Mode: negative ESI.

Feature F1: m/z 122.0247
Major (>25%):
122.0247 [precursor]
Moderate (5-25%):
94.0299 [C5H4NO- (CO lost)]
Minor (<5%):
95.0139 [C5H3O2- (HCN lost)] 82.9899 78.0350 [C5H4N- (CO2 lost)]
Assignment: Ion C6H4NO2-, likely [M-H]- of C6H5NO2; structure open. Confidence 0.99. RT 7.8 min. Collision energy 30.
Possible structures for C6H5NO2 [M-H]- (probability): 0.18 O=C1C=CC(=NO)C=C1 | 0.09 2-hydroxy-4-iminocyclohexa-2,5-dien-1-one, N=C1C=CC(=O)C(O)=C1 | 0.06 nicotinic acid, O=C(O)c1cccnc1 | 0.03 5-iminocyclohex-2-ene-1,4-dione, N=C1CC(=O)C=CC1=O | 0.64 none of these

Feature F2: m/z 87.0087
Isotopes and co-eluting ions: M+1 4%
Major (>25%):
87.0087 [precursor]
Minor (<5%):
59.0137 [C2H3O2- (CO lost)] 43.0189 [C2H3O- (CO2 lost)] 41.0033 [C2HO- (CH2O2 lost)]
Assignment: The ion is C3H3O3-. Confidence 1.00. RT 7.8 min. Collision energy 30.

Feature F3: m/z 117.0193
Major (>25%):
117.0192 [precursor] 99.9258 73.0295 [C3H5O2- (CO2 lost)]
Assignment: The ion is C4H5O4-. Confidence 1.00. RT 7.8 min. Collision energy 30.

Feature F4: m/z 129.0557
Major (>25%):
129.0556 [precursor] 85.9464 85.0294 [C4H5O2- (C2H4O lost)]
Moderate (5-25%):
101.0243 [C4H5O3- (C2H4 lost)] 88.0402 84.9385 83.9310 73.0297 [C3H5O2- (C3H4O lost)] 57.0344 [C3H5O- (C3H4O2 lost)] 44.9982 [CHO2- (C5H8O lost)]
Assignment: The ion is C6H9O3-. Confidence 1.00. RT 7.8 min. Collision energy 30.

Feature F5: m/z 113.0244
Major (>25%):
113.0245 [precursor] 85.0294 [C4H5O2- (CO lost)] 68.9957 44.9982 [CHO2- (C4H4O lost)]
Moderate (5-25%):
69.0346 [C4H5O- (CO2 lost)] 57.0345 [C3H5O- (C2O2 lost)] 41.9985
Minor (<5%):
55.0190 [C3H3O- (C2H2O2 lost)]
Assignment: The ion is C5H5O3-. Confidence 0.97. RT 7.8 min. Collision energy 30.

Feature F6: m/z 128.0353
Major (>25%):
128.0353 [precursor]
Moderate (5-25%):
85.0296 [C4H5O2- (HNCO lost)]
Minor (<5%):
101.0244 [C4H5O3- (HCN lost)] 58.0081 47.9357 44.9983 [CHO2- (C4H5NO lost)] 41.9985 [CNO- (C4H6O2 lost)]
Assignment: The ion is C5H6NO3-. Confidence 1.00. RT 7.8 min. Collision energy 30.

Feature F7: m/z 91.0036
Major (>25%):
44.9982 [CHO2- (CH2O2 lost)]
Assignment: The ion is C2H3O4-. Confidence 0.93. RT 7.8 min. Collision energy 30.

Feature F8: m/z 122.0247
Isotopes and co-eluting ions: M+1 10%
Major (>25%):
122.0246 [precursor]
Moderate (5-25%):
94.0296 [C5H4NO- (CO lost)]
Minor (<5%):
78.0351 [C5H4N- (CO2 lost)]
Assignment: Ion C6H4NO2-, likely [M-H]- of C6H5NO2; structure open. Confidence 0.99. RT 7.9 min. Collision energy 30.
Possible structures for C6H5NO2 [M-H]- (probability): 0.24 Isonicotinic acid, O=C(O)c1ccncc1 | 0.10 nicotinic acid, O=C(O)c1cccnc1 | 0.10 1,4-dihydrofuro[3,4-b]pyrrol-6-one, O=C1OCc2cc[nH]c21 | 0.06 2-hydroxy-4-iminocyclohexa-2,5-dien-1-one, N=C1C=CC(=O)C(O)=C1 | 0.05 1H-pyrrole-2,5-dicarbaldehyde, O=Cc1ccc(C=O)[nH]1 | 0.45 none of these

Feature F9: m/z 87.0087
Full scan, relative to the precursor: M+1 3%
Major (>25%):
87.0087 [precursor]
Minor (<5%):
59.0139 [C2H3O2- (CO lost)] 43.0188 [C2H3O- (CO2 lost)] 41.0032 [C2HO- (CH2O2 lost)]
Assignment: The ion is C3H3O3-. Confidence 1.00. RT 7.9 min. Collision energy 30.

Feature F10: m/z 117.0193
Major (>25%):
117.0192 [precursor] 99.9258 73.0295 [C3H5O2- (CO2 lost)]
Assignment: The ion is C4H5O4-. Confidence 1.00. RT 7.9 min. Collision energy 30.

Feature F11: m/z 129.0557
Major (>25%):
129.0557 [precursor] 101.0243 [C4H5O3- (C2H4 lost)] 85.9465 85.0295 [C4H5O2- (C2H4O lost)]
Moderate (5-25%):
86.0247 83.9306 73.0297 [C3H5O2- (C3H4O lost)] 57.0345 [C3H5O- (C3H4O2 lost)] 44.9982 [CHO2- (C5H8O lost)]
Minor (<5%):
68.9988 [C3HO2- (C3H8O lost)] 59.0140 [C2H3O2- (C4H6O lost)] 54.0492
Assignment: The ion is C6H9O3-. Confidence 1.00. RT 7.9 min. Collision energy 30.

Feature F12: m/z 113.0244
Major (>25%):
113.0247 [precursor] 85.0295 [C4H5O2- (CO lost)] 68.9957 44.9982 [CHO2- (C4H4O lost)]
Moderate (5-25%):
69.0347 [C4H5O- (CO2 lost)] 57.0345 [C3H5O- (C2O2 lost)] 41.9985
Assignment: The ion is C5H5O3-. Confidence 0.97. RT 7.9 min. Collision energy 30.

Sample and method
Sample origin: Lacticaseibacillus casei
Instrument: Thermo Orbitrap Exploris 120
Genotype: wild type
Medium: MRS
Dose: 1.5 mM
Treatment: hydrogen peroxide oxidative stress
Material: bacterial cells
Time: 2 hours
Method: negative ion mode, reversed phase
Study: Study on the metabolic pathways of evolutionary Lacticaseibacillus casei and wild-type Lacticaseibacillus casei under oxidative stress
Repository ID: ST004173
